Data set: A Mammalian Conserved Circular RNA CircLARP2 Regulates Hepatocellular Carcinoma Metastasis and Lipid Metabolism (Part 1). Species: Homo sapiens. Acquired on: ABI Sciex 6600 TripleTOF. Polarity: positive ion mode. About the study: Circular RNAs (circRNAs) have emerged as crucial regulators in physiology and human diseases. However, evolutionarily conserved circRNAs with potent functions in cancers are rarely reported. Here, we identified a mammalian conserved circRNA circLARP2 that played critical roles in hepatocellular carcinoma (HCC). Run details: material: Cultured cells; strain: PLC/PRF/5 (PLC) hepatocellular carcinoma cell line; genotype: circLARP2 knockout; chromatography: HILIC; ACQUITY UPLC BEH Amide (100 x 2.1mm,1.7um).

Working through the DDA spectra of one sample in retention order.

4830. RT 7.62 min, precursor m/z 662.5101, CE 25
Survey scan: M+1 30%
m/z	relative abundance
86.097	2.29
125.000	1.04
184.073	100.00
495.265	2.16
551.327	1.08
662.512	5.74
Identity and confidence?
ether phosphatidylcholine; PC O-28:1; C36H72NO7P; [M+H]+.
Annotated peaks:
- 662.512: C36H73NO7P+ precursor
- 184.073: C5H15NO4P+

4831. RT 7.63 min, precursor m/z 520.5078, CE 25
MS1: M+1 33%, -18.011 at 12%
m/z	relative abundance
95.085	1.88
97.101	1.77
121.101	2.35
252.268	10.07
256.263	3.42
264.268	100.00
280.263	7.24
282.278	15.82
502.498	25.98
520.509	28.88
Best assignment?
Composition C34H66NO2+; not identified further. Class: Sphingolipids.
Annotated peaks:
- 520.509: C34H66NO2+ precursor
- 502.498: C34H64NO+ (H2O lost)
- 282.278: C18H36NO+
- 280.263: C18H34NO+
- 264.268: C18H34N+
- 252.268: C17H34N+

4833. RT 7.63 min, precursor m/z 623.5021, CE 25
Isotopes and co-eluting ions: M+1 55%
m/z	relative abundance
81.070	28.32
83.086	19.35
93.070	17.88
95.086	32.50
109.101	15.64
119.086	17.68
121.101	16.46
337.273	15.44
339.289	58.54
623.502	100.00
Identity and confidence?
Likely formula C41H68O5 ([M+H-H2O]+, ion C41H67O4+). Class: Glycerolipids.
Annotated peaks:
- 623.502: C41H67O4+ precursor
- 339.289: C21H39O3+
- 121.101: C9H13+
- 119.086: C9H11+
- 109.101: C8H13+
- 95.086: C7H11+
- 93.070: C7H9+
- 83.086: C6H11+
- 81.070: C6H9+

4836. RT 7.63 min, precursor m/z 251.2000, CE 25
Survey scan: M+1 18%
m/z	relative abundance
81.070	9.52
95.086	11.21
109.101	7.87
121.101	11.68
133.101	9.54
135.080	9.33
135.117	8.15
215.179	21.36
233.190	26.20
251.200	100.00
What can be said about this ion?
Composition C16H27O2+; not identified further.
Annotated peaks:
- 251.200: C16H27O2+ precursor
- 233.190: C16H25O+ (H2O lost)
- 215.179: C16H23+ (2 H2O lost)
- 135.117: C10H15+ (C6H12O2 lost)
- 135.080: C9H11O+ (C7H16O lost)
- 133.101: C10H13+ (C6H14O2 lost)
- 121.101: C9H13+ (C7H14O2 lost)
- 109.101: C8H13+ (C8H14O2 lost)
- 95.086: C7H11+ (C9H16O2 lost)
- 81.070: C6H9+ (C10H18O2 lost)

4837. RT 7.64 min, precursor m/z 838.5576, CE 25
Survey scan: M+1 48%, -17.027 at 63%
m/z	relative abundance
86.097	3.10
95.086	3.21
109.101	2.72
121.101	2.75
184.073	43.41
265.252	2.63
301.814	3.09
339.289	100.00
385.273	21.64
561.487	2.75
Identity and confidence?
Likely formula C46H80NO10P ([M+H]+, ion C46H81NO10P+). Class: Glycerophospholipids.
Annotated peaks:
- 339.289: C21H39O3+
- 184.073: C5H15NO4P+

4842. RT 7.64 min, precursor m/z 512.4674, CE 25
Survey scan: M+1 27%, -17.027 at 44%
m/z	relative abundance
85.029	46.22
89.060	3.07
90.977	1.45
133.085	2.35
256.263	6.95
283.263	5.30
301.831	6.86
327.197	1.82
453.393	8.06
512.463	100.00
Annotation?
acylcarnitine; CAR 24:0; C31H61NO4; [M+H]+.
Annotated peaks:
- 512.463: C31H62NO4+ precursor
- 453.393: C28H53O4+ (C3H9N lost)
- 283.263: C18H35O2+
- 256.263: C16H34NO+
- 85.029: C4H5O2+

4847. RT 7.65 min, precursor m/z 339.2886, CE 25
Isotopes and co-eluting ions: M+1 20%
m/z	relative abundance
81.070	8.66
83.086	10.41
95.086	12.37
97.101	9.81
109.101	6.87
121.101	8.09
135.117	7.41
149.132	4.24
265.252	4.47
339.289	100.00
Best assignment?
Composition C21H39O3+; not identified further. Class: Glycerolipids. Possibly formed in the source.
Annotated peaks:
- 339.289: C21H39O3+ precursor
- 265.252: C18H33O+ (C3H6O2 lost)
- 149.132: C11H17+ (C10H22O3 lost)
- 135.117: C10H15+
- 121.101: C9H13+
- 109.101: C8H13+
- 97.101: C7H13+
- 95.086: C7H11+
- 83.086: C6H11+
- 81.070: C6H9+

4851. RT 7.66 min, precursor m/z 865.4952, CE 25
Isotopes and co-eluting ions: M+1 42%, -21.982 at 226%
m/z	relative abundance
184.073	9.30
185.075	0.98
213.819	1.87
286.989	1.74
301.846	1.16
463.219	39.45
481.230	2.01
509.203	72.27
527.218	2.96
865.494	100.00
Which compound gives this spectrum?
No confident match or formula.

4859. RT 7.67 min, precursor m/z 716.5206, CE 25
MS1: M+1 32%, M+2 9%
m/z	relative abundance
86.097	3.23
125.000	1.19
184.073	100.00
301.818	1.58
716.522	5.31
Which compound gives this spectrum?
Likely formula C39H74NO8P ([M+H]+, ion C39H75NO8P+).
Annotated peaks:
- 716.522: C39H75NO8P+ precursor
- 184.073: C5H15NO4P+

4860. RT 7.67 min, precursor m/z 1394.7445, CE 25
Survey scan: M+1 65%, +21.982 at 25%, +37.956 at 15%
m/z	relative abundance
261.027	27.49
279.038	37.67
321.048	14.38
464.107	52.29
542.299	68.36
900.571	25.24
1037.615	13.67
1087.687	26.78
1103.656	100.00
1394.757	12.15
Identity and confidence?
Unknown.

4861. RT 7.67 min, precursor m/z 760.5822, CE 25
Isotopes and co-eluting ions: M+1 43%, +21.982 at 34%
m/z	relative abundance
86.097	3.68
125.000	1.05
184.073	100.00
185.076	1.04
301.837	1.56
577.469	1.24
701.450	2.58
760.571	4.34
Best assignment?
Fragments are those of a phosphatidylcholine. Mass fits PC 34:1, C42H82NO8P, as [M+H]+. Only the total of carbons and double bonds is known.
Annotated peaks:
- 184.073: C5H15NO4P+

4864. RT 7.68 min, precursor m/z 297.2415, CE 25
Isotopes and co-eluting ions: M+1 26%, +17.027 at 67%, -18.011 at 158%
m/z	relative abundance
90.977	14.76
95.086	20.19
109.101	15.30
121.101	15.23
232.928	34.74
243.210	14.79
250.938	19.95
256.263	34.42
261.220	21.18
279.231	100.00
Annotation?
Composition C18H33O3+; not identified further.
Annotated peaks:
- 279.231: C18H31O2+ (H2O lost)
- 243.210: C18H27+ (3 H2O lost)
- 121.101: C9H13+ (C9H20O3 lost)
- 109.101: C8H13+ (C10H20O3 lost)
- 95.086: C7H11+

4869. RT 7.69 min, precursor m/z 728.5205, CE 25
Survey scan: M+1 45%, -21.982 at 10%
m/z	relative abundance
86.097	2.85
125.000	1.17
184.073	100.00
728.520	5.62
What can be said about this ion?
Lipid PC 32:3 (C40H74NO8P, [M+H]+); chains and positions are not fixed.
Annotated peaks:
- 728.520: C40H75NO8P+ precursor
- 184.073: C5H15NO4P+

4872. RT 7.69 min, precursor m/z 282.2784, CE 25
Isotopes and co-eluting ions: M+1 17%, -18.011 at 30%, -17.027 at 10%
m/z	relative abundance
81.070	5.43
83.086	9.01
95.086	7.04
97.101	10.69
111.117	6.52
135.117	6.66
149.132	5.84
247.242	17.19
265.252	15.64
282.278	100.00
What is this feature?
Composition C18H36NO+; not identified further. Class: Fatty Acyls.
Annotated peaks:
- 282.278: C18H36NO+ precursor
- 265.252: C18H33O+ (NH3 lost)
- 247.242: C18H31+ (H2O + NH3 lost)
- 149.132: C11H17+ (C7H19NO lost)
- 135.117: C10H15+ (C8H21NO lost)
- 111.117: C8H15+ (C10H21NO lost)
- 97.101: C7H13+ (C11H23NO lost)
- 95.086: C7H11+ (C11H25NO lost)
- 83.086: C6H11+ (C12H25NO lost)
- 81.070: C6H9+

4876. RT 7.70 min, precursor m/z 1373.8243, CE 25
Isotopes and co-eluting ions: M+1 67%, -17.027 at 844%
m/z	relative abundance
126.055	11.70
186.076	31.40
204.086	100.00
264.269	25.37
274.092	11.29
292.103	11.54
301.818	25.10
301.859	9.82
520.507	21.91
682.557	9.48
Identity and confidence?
Likely formula C65H117N3O26 ([M+NH4]+, ion C65H121N4O26+). Class: Sphingolipids.
Ranked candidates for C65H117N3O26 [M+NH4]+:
- GM2 d18:1/16:0, CCCCCCCCCCCCCC=CC(O)C(COC1OC(CO)C(OC2OC(CO)C(OC3OC(CO)C(O)C(O)C3NC(C)=O)C(OC3(C(=O)O)CC(O)C(NC(C)=O)C(C(O)C(O)CO)O3)C2O)C(O)C1O)NC(=O)CCCCCCCCCCCCCCC: 0.44
- GM2 d20:1/14:0, CCCCCCCCCCCCCCCC=CC(O)C(COC1OC(CO)C(OC2OC(CO)C(OC3OC(CO)C(O)C(O)C3NC(C)=O)C(OC3(C(=O)O)CC(O)C(NC(C)=O)C(C(O)C(O)CO)O3)C2O)C(O)C1O)NC(=O)CCCCCCCCCCCCC: 0.06
- something else: 0.50
Annotated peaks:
- 292.103: C11H18NO8+
- 274.092: C11H16NO7+
- 264.269: C18H34N+
- 204.086: C8H14NO5+
- 186.076: C8H12NO4+
- 126.055: C6H8NO2+

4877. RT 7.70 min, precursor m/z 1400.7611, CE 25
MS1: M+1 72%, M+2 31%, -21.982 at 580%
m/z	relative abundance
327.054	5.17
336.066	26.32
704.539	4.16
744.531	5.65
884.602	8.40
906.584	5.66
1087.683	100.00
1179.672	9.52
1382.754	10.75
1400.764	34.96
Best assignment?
No confident match or formula.

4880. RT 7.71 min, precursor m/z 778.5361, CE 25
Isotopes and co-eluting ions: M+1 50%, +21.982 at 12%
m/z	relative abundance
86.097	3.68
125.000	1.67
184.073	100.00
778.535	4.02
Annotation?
Likely formula C44H76NO8P ([M+H]+, ion C44H77NO8P+).
Annotated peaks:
- 778.535: C44H77NO8P+ precursor
- 184.073: C5H15NO4P+

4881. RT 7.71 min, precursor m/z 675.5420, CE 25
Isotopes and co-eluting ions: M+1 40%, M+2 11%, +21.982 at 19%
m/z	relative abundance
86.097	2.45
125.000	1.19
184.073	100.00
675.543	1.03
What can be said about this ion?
Likely formula C37H75N2O6P ([M+H]+, ion C37H76N2O6P+).
Annotated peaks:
- 675.543: C37H76N2O6P+ precursor
- 184.073: C5H15NO4P+

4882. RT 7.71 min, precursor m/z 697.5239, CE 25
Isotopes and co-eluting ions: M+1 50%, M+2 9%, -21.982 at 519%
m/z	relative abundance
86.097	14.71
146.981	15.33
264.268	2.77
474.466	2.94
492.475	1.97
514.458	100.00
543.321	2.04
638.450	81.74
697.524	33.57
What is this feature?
Lipid SM 32:1;O2 (C37H75N2O6P, [M+Na]+); chains and positions are not fixed.
Annotated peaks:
- 697.524: C37H75N2NaO6P+ precursor
- 514.458: C32H61NNaO2+ (C5H14NO4P lost)
- 146.981: C2H5NaO4P+
- 86.097: C5H12N+

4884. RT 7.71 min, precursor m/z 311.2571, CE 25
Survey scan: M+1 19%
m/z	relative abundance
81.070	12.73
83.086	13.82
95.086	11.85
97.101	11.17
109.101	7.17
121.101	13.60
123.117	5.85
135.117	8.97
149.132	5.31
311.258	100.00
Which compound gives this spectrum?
Composition C19H35O3+; not identified further.
Annotated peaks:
- 311.258: C19H35O3+ precursor
- 149.132: C11H17+ (C8H18O3 lost)
- 135.117: C10H15+ (C9H20O3 lost)
- 123.117: C9H15+ (C10H20O3 lost)
- 121.101: C9H13+ (C10H22O3 lost)
- 109.101: C8H13+
- 97.101: C7H13+
- 95.086: C7H11+
- 83.086: C6H11+
- 81.070: C6H9+

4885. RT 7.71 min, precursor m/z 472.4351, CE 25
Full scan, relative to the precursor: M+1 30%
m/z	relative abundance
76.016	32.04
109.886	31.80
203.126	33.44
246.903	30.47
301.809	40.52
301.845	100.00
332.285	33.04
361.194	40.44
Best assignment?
Not annotated.

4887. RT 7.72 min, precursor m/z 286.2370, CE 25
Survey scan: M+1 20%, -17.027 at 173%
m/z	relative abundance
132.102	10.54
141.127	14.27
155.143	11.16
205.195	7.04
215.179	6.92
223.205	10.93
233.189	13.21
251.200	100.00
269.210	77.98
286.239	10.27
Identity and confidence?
Likely formula C16H28O3 ([M+NH4]+, ion C16H32NO3+).
Annotated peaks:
- 286.239: C16H32NO3+ precursor
- 269.210: C16H29O3+ (NH3 lost)
- 251.200: C16H27O2+ (H2O + NH3 lost)
- 233.189: C16H25O+ (2 H2O + NH3 lost)
- 223.205: C15H27O+ (CH5NO2 lost)
- 215.179: C16H23+ (H9NO3 lost)
- 205.195: C15H25+ (CH7NO3 lost)
- 155.143: C10H19O+ (C6H13NO2 lost)
- 141.127: C9H17O+ (C7H15NO2 lost)

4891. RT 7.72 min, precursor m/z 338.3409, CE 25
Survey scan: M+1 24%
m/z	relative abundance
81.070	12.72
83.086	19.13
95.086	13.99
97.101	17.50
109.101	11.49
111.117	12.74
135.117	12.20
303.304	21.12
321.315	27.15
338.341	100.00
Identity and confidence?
Likely formula C22H43NO ([M+H]+, ion C22H44NO+). Class: Fatty Acyls.
Annotated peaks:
- 338.341: C22H44NO+ precursor
- 321.315: C22H41O+ (NH3 lost)
- 303.304: C22H39+ (H2O + NH3 lost)
- 135.117: C10H15+
- 111.117: C8H15+
- 109.101: C8H13+
- 97.101: C7H13+
- 95.086: C7H11+
- 83.086: C6H11+
- 81.070: C6H9+

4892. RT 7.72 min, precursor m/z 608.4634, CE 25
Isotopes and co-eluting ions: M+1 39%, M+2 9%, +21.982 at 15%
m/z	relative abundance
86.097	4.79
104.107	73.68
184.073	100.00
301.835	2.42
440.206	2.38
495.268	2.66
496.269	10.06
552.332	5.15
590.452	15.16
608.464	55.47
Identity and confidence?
Lipid: LPC 24:0 (C32H66NO7P, [M+H]+).
Annotated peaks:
- 608.464: C32H67NO7P+ precursor
- 184.073: C5H15NO4P+
- 104.107: C5H14NO+
- 86.097: C5H12N+

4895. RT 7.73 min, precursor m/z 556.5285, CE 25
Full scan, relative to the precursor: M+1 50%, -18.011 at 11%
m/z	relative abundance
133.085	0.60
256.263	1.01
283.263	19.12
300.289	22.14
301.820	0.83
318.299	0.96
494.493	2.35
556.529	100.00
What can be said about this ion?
Best ion formula, uncertain: C34H70NO4+. Class: Fatty Acyls.
Annotated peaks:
- 556.529: C34H70NO4+ precursor
- 494.493: C32H64NO2+ (C2H6O2 lost)
- 300.289: C18H38NO2+
- 283.263: C18H35O2+
- 256.263: C16H34NO+

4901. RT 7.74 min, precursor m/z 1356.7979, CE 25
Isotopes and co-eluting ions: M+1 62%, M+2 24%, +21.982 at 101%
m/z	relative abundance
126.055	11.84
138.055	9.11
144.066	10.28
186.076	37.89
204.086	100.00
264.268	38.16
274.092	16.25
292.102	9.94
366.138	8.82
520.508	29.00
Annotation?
Likely formula C65H117N3O26 ([M+H]+, ion C65H118N3O26+).
Ranked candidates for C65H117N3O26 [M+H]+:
- GM2 d18:1/16:0, CCCCCCCCCCCCCC=CC(O)C(COC1OC(CO)C(OC2OC(CO)C(OC3OC(CO)C(O)C(O)C3NC(C)=O)C(OC3(C(=O)O)CC(O)C(NC(C)=O)C(C(O)C(O)CO)O3)C2O)C(O)C1O)NC(=O)CCCCCCCCCCCCCCC: 0.48
- CCCCCCCCCCCCCC=CC(O)C(COC1OC(CO)C(OC2OC(CO)C(OC3OC(COC4(C(=O)O)CC(O)C(NC(C)=O)C(C(O)C(O)CO)O4)C(O)C(O)C3NC(C)=O)C(O)C2O)C(O)C1O)NC(=O)CCCCCCCCCCCCCCC: 0.05
- something else: 0.47
Annotated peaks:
- 292.102: C11H18NO8+
- 274.092: C11H16NO7+
- 264.268: C18H34N+
- 204.086: C8H14NO5+
- 186.076: C8H12NO4+
- 144.066: C6H10NO3+
- 138.055: C7H8NO2+
- 126.055: C6H8NO2+

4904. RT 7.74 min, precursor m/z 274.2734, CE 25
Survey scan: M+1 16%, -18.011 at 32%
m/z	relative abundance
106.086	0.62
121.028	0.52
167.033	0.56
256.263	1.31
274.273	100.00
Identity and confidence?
Composition C16H36NO2+; not identified further.
Ranked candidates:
- Palmitic acid, CCCCCCCCCCCCCCCC(=O)O as [M+NH4]+: 0.29
- Lauryldiethanolamine, CCCCCCCCCCCCN(CCO)CCO as [M+H]+: 0.04
- something else: 0.67
Annotated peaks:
- 274.273: C16H36NO2+ precursor
- 256.263: C16H34NO+ (H2O lost)
- 106.086: C4H12NO2+ (C12H24 lost)

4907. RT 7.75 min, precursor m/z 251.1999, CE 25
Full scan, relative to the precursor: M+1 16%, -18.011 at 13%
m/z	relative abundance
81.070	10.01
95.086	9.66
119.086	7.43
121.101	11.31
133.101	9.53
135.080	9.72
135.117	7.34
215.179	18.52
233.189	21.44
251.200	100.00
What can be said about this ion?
Composition C16H27O2+; not identified further. Possibly an in-source product of 4887.
Annotated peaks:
- 251.200: C16H27O2+ precursor
- 233.189: C16H25O+ (H2O lost)
- 215.179: C16H23+ (2 H2O lost)
- 135.117: C10H15+ (C6H12O2 lost)
- 135.080: C9H11O+ (C7H16O lost)
- 133.101: C10H13+ (C6H14O2 lost)
- 121.101: C9H13+ (C7H14O2 lost)
- 119.086: C9H11+ (C7H16O2 lost)
- 95.086: C7H11+ (C9H16O2 lost)
- 81.070: C6H9+ (C10H18O2 lost)

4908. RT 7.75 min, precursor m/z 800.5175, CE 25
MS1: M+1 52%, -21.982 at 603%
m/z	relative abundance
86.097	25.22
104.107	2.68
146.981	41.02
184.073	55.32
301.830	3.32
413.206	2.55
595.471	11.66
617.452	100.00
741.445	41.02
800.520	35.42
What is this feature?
Likely formula C44H76NO8P ([M+Na]+, ion C44H76NNaO8P+). Class: Glycerophospholipids.
Annotated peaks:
- 800.520: C44H76NNaO8P+ precursor
- 741.445: C41H67NaO8P+ (C3H9N lost)
- 617.452: C32H67NaO7P+ (C12H9NO lost)
- 146.981: C2H5NaO4P+
- 86.097: C5H12N+

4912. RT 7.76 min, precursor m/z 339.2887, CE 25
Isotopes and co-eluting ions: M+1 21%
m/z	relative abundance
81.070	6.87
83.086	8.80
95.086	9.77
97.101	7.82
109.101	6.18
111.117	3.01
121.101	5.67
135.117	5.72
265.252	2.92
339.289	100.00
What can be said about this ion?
Composition C21H39O3+; not identified further. Class: Glycerolipids. Possibly formed in the source.
Annotated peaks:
- 339.289: C21H39O3+ precursor
- 135.117: C10H15+
- 121.101: C9H13+
- 111.117: C8H15+
- 109.101: C8H13+
- 97.101: C7H13+
- 95.086: C7H11+
- 83.086: C6H11+
- 81.070: C6H9+

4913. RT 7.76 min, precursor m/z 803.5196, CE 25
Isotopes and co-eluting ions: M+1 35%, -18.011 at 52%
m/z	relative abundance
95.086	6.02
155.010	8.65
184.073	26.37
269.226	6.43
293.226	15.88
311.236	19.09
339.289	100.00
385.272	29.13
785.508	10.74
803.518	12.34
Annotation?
No annotation.

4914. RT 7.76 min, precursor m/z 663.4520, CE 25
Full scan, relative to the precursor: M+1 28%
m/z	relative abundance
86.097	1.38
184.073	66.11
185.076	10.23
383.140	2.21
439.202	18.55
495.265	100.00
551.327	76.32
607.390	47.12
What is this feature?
Not annotated.

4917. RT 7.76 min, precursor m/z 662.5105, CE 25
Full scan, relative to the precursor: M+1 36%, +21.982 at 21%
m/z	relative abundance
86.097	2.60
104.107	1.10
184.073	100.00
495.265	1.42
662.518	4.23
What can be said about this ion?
Likely formula C36H72NO7P ([M+H]+, ion C36H73NO7P+). Class: Glycerophospholipids.
Annotated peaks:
- 662.518: C36H73NO7P+ precursor
- 184.073: C5H15NO4P+

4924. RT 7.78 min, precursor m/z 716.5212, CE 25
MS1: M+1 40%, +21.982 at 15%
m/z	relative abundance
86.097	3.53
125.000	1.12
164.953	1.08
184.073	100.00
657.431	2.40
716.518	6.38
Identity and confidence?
Composition C39H75NO8P+; not identified further. Class: Glycerophospholipids.
Annotated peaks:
- 716.518: C39H75NO8P+ precursor
- 184.073: C5H15NO4P+

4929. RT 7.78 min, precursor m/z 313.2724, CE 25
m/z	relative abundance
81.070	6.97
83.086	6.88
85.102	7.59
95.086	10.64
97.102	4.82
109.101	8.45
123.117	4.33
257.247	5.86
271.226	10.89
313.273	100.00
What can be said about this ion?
Composition C19H37O3+; not identified further. Possibly formed in the source.
Annotated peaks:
- 313.273: C19H37O3+ precursor
- 271.226: C16H31O3+ (C3H6 lost)
- 123.117: C9H15+ (C10H22O3 lost)
- 109.101: C8H13+
- 97.102: C7H13+
- 95.086: C7H11+
- 85.102: C6H13+
- 83.086: C6H11+
- 81.070: C6H9+

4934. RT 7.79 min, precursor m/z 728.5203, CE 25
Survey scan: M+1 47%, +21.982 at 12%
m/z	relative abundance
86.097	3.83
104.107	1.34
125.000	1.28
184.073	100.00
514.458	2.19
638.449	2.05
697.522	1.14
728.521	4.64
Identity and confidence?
Level 3: PC 32:3 | C40H74NO8P | [M+H]+. Sum composition; the individual chains are not resolved.
Annotated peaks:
- 728.521: C40H75NO8P+ precursor
- 184.073: C5H15NO4P+

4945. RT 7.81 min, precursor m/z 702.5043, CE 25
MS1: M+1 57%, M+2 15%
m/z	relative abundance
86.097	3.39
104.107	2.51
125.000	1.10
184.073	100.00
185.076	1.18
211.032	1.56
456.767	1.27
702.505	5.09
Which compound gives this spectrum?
phosphatidylcholine; PC 30:2; C38H72NO8P; [M+H]+.
Annotated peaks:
- 702.505: C38H73NO8P+ precursor
- 184.073: C5H15NO4P+

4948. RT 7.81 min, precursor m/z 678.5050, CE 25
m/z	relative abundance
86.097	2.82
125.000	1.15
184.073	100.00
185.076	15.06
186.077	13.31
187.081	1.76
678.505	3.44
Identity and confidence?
Likely formula C36H72NO8P ([M+H]+, ion C36H73NO8P+). Class: Glycerophospholipids.
Annotated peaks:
- 678.505: C36H73NO8P+ precursor
- 184.073: C5H15NO4P+
